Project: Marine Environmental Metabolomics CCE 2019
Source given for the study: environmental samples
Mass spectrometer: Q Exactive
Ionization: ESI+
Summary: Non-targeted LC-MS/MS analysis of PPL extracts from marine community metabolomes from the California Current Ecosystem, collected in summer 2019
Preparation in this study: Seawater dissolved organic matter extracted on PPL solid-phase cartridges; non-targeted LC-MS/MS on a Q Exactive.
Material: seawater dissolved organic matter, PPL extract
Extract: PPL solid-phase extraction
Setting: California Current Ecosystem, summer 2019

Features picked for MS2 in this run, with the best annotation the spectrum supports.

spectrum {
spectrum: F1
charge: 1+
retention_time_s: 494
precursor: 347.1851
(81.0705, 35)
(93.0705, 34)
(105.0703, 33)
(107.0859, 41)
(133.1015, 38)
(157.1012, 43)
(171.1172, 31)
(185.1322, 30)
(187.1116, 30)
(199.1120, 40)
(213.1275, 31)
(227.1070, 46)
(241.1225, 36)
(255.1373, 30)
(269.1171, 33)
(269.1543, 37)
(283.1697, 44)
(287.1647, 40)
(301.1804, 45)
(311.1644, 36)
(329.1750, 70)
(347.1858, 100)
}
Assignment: Fragment formulas: 329.1750 C20H25O4+, 301.1804 C19H25O3+, 283.1697 C19H23O2+, 227.1070 C15H15O2+. The ion is C20H27O5+.

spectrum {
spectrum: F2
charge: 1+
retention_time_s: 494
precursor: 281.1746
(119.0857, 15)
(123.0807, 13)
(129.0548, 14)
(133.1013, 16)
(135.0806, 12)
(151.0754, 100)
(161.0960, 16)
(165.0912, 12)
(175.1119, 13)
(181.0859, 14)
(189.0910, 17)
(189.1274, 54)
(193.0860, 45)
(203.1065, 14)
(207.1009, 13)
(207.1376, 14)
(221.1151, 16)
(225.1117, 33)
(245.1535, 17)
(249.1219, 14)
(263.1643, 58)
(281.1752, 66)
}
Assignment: C16H25O4+; most likely C16H24O4 as [M+H]+. No structure assigned.

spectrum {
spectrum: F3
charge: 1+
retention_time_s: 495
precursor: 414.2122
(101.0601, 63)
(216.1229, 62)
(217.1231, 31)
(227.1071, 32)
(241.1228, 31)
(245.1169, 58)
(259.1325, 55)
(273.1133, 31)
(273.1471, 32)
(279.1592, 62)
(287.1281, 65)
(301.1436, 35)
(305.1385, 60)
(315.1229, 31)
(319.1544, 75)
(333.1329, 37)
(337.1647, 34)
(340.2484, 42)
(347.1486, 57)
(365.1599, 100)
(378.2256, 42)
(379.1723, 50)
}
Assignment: The ion is C20H32NO8+.
